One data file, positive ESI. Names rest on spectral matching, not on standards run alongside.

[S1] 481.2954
481.2956:100[C30H41O5+ precursor] 95.0492:53[C6H7O+] 189.1274:25[C13H17O+] 97.0647:15[C6H9O+] 171.1174:15[C13H15+] 147.1169:9[C11H15+] 463.2852:9[C30H39O4+ loss of H2O] 123.0805:9[C8H11O+] 161.0960:7[C11H13O+] 159.1167:7[C12H15+] 319.1880:7 145.1017:5[C11H13+] 421.2738:5[C28H37O3+ loss of C2H4O2] 107.0855:5[C8H11+]
The ion is C30H41O5+. Class: Steroids and steroid derivatives. May be an in-source fragment. Confidence 1.00. Observed at 3.8 min.

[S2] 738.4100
481.2948:100[C30H41O5+] 463.2850:38 499.3057:32 111.0804:32[C7H11O+] 95.0493:16[C6H7O+] 161.0959:16[C11H13O+] 139.0757:16[C8H11O2+] 137.0959:15[C9H13O+] 97.0650:15[C6H9O+] 159.1170:12[C12H15+] 123.0802:11[C8H11O+] 189.1273:11[C13H17O+] 369.2066:11 147.1169:10[C11H15+]
C38H56O13, [M+NH4]+: Cucurbitacin B 2-O-beta-D-glucoside or an isomer (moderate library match). CC(=O)OC(C)(C)C=CC(=O)C(C)(O)C1C(O)CC2(C)C3CC=C4C(CC(OC5OC(CO)C(O)C(O)C5O)C(=O)C4(C)C)C3(C)C(=O)CC12C. Compound class: Lipids and lipid-like molecules / Steroids and steroid derivatives. Observed at 3.8 min.

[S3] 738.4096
481.2954:100[C30H41O5+] 463.2849:35 111.0804:31[C7H11O+] 499.3075:25[C30H43O6+] 189.1274:21[C13H17O+] 95.0493:20[C6H7O+] 355.2636:18 373.2745:17 179.1429:14 109.1012:12[C8H13+] 97.0649:11[C6H9O+] 139.0749:11[C8H11O2+] 85.0650:8 137.0960:8[C9H13O+]
C38H56O13, [M+NH4]+: Cucurbitacin B 2-O-beta-D-glucoside or an isomer (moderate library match). CC(=O)OC(C)(C)C=CC(=O)C(C)(O)C1C(O)CC2(C)C3CC=C4C(CC(OC5OC(CO)C(O)C(O)C5O)C(=O)C4(C)C)C3(C)C(=O)CC12C. Observed at 3.8 min.

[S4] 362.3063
362.3056:100[C23H40NO2+ precursor] 91.0544:27[C7H7+] 270.2430:11[C16H32NO2+ loss of C7H8] 254.2479:10[C16H32NO+ loss of C7H8O] 227.2004:2[C14H27O2+ loss of C9H13N] 136.1119:1[C9H14N+] 121.1010:1[C9H13+] 135.1169:1[C10H15+] 115.8975:1 95.0859:1[C7H11+] 209.7843:1
The ion is C23H40NO2+. Class: Benzene and substituted derivatives. Confidence 1.00. Observed at 3.8 min.

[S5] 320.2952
320.2949:100[C21H38NO+ precursor] 91.0543:36[C7H7+] 228.2323:22[C14H30NO+ loss of C7H8] 136.1119:2[C9H14N+ loss of C12H24O] 212.2367:2[C14H30N+ loss of C7H8O]
The ion is C21H38NO+. Confidence 1.00. Observed at 3.8 min.
Chance of each structure for C21H38NO [M]+: 0.18 benzyl-(2-hydroxydodecyl)-dimethylazanium, CCCCCCCCCCC(O)C[N+](C)(C)Cc1ccccc1; 0.12 benzyl-(12-hydroxydodecyl)-dimethylazanium, C[N+](C)(CCCCCCCCCCCCO)Cc1ccccc1; 0.05 benzyl-(11-hydroxydodecyl)-dimethylazanium, CC(O)CCCCCCCCCC[N+](C)(C)Cc1ccccc1; 0.65 none of these

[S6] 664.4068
467.3158:100[C30H43O4+ loss of C6H15NO6] 109.1013:78[C8H13+] 449.3055:41 135.0805:37[C9H11O+] 385.2375:36[C24H33O4+] 189.1274:32[C13H17O+] 149.0962:28[C10H13O+] 325.2169:27[C22H29O2+] 319.2274:27[C20H31O3+] 107.0858:22[C8H11+] 425.3078:22 367.2254:22 563.3354:22[C35H47O6+ loss of CH11NO4] 307.2060:19[C22H27O+]
Likely formula C36H54O10 ([M+NH4]+, ion C36H58NO10+). Confidence 0.91. Observed at 3.9 min.
Chance of each structure for C36H54O10 [M+NH4]+: 0.12 CC(C)=CC1CC(C)(O)C2C(CC3(C)C4CC=C5C(CC(OC6OC(CO)C(O)C(O)C6O)C(=O)C5(C)C)C4(C)C(=O)CC23C)O1 (in silico); 0.88 none of these

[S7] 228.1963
95.0857:100[C7H11+ loss of C6H15NO2] 175.1484:68[C13H19+ loss of 2 H2O + NH3] 109.1013:61[C8H13+ loss of C5H13NO2] 83.0858:37[C6H11+ loss of C7H15NO2] 81.0701:36[C6H9+ loss of C7H17NO2] 97.1012:23[C7H13+ loss of C6H13NO2] 133.1013:22[C10H13+ loss of C3H13NO2] 193.1589:20[C13H21O+ loss of H2O + NH3] 119.0857:19[C9H11+ loss of C4H15NO2] 93.0699:14[C7H9+ loss of C6H17NO2] 147.1168:13[C11H15+ loss of C2H11NO2] 228.1963:12[C13H26NO2+ precursor] 151.1480:11[C11H19+ loss of C2H7NO2] 123.1169:10[C9H15+ loss of C4H11NO2]
The ion is C13H26NO2+. Class: Fatty Acyls. Confidence 1.00. Observed at 3.9 min.

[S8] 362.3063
362.3058:100[C23H40NO2+ precursor] 91.0543:33[C7H7+] 270.2429:14[C16H32NO2+ loss of C7H8] 254.2487:6[C16H32NO+ loss of C7H8O] 227.2003:4[C14H27O2+ loss of C9H13N] 209.1905:4[C14H25O+ loss of C9H15NO] 97.0650:4[C6H9O+] 85.1014:2[C6H13+] 95.0857:2[C7H11+] 225.1846:2[C14H25O2+ loss of C9H15N] 113.0959:2[C7H13O+] 109.1010:2[C8H13+] 81.0701:1[C6H9+] 136.1124:1
The ion is C23H40NO2+. Confidence 1.00. Observed at 4.0 min.

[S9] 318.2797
318.2792:100[C21H36NO+ precursor] 91.0543:37[C7H7+] 226.2168:26[C14H28NO+ loss of C7H8] 136.1117:2[C9H14N+ loss of C12H22O]
Likely formula C21H36NO ([M]+, ion C21H36NO+). Confidence 0.92. Observed at 4.0 min.
Chance of each structure for C21H36NO [M]+: 0.23 CC(=O)CCCCCCCCCC[N+](C)(C)Cc1ccccc1 (in silico); 0.77 none of these

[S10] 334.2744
334.2743:100[C21H36NO2+ precursor] 91.0544:39[C7H7+] 199.1695:26[C12H23O2+ loss of C9H13N] 181.1586:14[C12H21O+ loss of C9H15NO] 136.1120:11[C9H14N+ loss of C12H22O2] 97.1014:10[C7H13+] 226.2168:7[C14H28NO+ loss of C7H8O] 97.0648:7[C6H9O+] 83.0856:6[C6H11+] 192.1385:6[C12H18NO+ loss of C9H18O] 85.0651:6[C5H9O+] 242.2123:3[C14H28NO2+ loss of C7H8] 87.0444:2[C4H7O2+] 109.1011:2[C8H13+]
The ion is C21H36NO2+. Class: Benzene and substituted derivatives. Confidence 1.00. Observed at 4.0 min.

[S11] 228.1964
95.0856:100[C7H11+ loss of C6H15NO2] 175.1483:74[C13H19+ loss of 2 H2O + NH3] 109.1013:64[C8H13+ loss of C5H13NO2] 81.0701:36[C6H9+ loss of C7H17NO2] 83.0857:34[C6H11+ loss of C7H15NO2] 193.1589:32[C13H21O+ loss of H2O + NH3] 97.1013:26[C7H13+ loss of C6H13NO2] 133.1012:23[C10H13+ loss of C3H13NO2] 119.0857:20[C9H11+ loss of C4H15NO2] 151.1483:13[C11H19+ loss of C2H7NO2] 228.1963:13[C13H26NO2+ precursor] 93.0700:13[C7H9+ loss of C6H17NO2] 147.1169:13[C11H15+ loss of C2H11NO2] 111.0806:12[C7H11O+ loss of C6H15NO]
The ion is C13H26NO2+. Class: Fatty Acyls. Confidence 1.00. Observed at 4.0 min.

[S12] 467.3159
467.3159:100[C30H43O4+ precursor] 109.1013:96[C8H13+] 147.1170:51[C11H15+] 189.1269:49[C13H17O+] 449.3043:34[C30H41O3+ loss of H2O] 325.2171:29[C22H29O2+ loss of C8H14O2] 407.2940:28[C28H39O2+ loss of C2H4O2] 145.1010:26[C11H13+] 425.3053:25[C28H41O3+ loss of C2H2O] 107.0857:22[C8H11+] 307.2053:20[C22H27O+ loss of C8H16O3] 161.1325:20[C12H17+] 423.2908:13[C28H39O3+ loss of C2H4O] 225.1639:13[C17H21+]
The ion is C30H43O4+. Class: Steroids and steroid derivatives. Confidence 1.00. Observed at 4.1 min.

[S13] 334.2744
334.2741:100[C21H36NO2+ precursor] 84.0809:44[C5H10N+] 91.0543:40[C7H7+] 199.1694:21[C12H23O2+ loss of C9H13N] 226.2172:16[C14H28NO+ loss of C7H8O] 111.0442:11[C6H7O2+] 242.2110:8[C14H28NO2+ loss of C7H8] 101.0596:8[C5H9O2+] 129.0545:6 153.1276:6[C10H17O+ loss of C11H19NO] 171.1380:5[C10H19O2+ loss of C11H17N] 147.0655:4 135.1168:3[C10H15+ loss of C11H21NO2] 181.1590:3[C12H21O+ loss of C9H15NO]
Likely formula C21H36NO2 ([M]+, ion C21H36NO2+). Class: Benzene and substituted derivatives. Confidence 0.85. Observed at 4.2 min.

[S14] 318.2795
318.2791:100[C21H36NO+ precursor] 91.0543:43[C7H7+] 226.2168:28[C14H28NO+ loss of C7H8] 183.1743:2[C12H23O+ loss of C9H13N] 113.0962:2
The ion is C21H36NO+. Class: Benzene and substituted derivatives. Confidence 1.00. Observed at 4.2 min.

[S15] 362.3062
362.3057:100[C23H40NO2+ precursor] 91.0543:37[C7H7+] 97.0649:21[C6H9O+] 209.1903:16[C14H25O+ loss of C9H15NO] 270.2427:11[C16H32NO2+ loss of C7H8] 227.2008:7[C14H27O2+ loss of C9H13N] 254.2474:5[C16H32NO+ loss of C7H8O] 136.1122:3[C9H14N+] 121.1014:2[C9H13+] 127.1119:2[C8H15O+] 223.0758:2 109.1013:1 81.0697:1 329.6547:1
The ion is C23H40NO2+. Confidence 1.00. Observed at 4.3 min.

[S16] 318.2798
318.2792:100[C21H36NO+ precursor] 91.0543:43[C7H7+] 226.2169:30[C14H28NO+ loss of C7H8] 183.1746:9[C12H23O+ loss of C9H13N] 113.0960:6[C7H13O+] 85.1013:4[C6H13+]
The ion is C21H36NO+. Confidence 1.00. Observed at 4.3 min.

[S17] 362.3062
362.3058:100[C23H40NO2+ precursor] 91.0543:35[C7H7+] 270.2428:22[C16H32NO2+ loss of C7H8]
The ion is C23H40NO2+. Confidence 0.99. Observed at 4.4 min.

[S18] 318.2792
318.2786:100[C21H36NO+ precursor] 91.0543:39[C7H7+] 226.2167:30[C14H28NO+ loss of C7H8] 183.1745:7[C12H23O+ loss of C9H13N] 113.0960:3[C7H13O+] 256.2627:3 95.0855:3[C7H11+] 85.1011:3[C6H13+] 134.0963:2[C9H12N+ loss of C12H24O] 136.1124:2[C9H14N+ loss of C12H22O]
The ion is C21H36NO+. Class: Benzene and substituted derivatives. Confidence 1.00. Observed at 4.4 min.

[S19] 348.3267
348.3264:100[C23H42NO+ precursor] 91.0543:38[C7H7+] 256.2636:22[C16H34NO+ loss of C7H8] 136.1120:2[C9H14N+] 240.2692:2[C16H34N+ loss of C7H8O]
The ion is C23H42NO+. Class: Benzene and substituted derivatives. Confidence 1.00. Observed at 4.5 min.

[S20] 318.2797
318.2792:100[C21H36NO+ precursor] 183.1746:57[C12H23O+ loss of C9H13N] 91.0543:33[C7H7+] 226.2172:11[C14H28NO+ loss of C7H8] 113.0599:10 127.1118:9[C8H15O+ loss of C13H21N] 109.1015:6[C8H13+] 84.0809:3[C5H10N+] 136.1125:3[C9H14N+ loss of C12H22O]
The ion is C21H36NO+. Class: Benzene and substituted derivatives. Confidence 1.00. Observed at 4.6 min.

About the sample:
Organism or sample type: Cucumis melo
MS platform: Q Exactive
Sample metadata: material: root, end section; treatment: uninoculated control; time: 5 days
Project: bacterized roots
Repository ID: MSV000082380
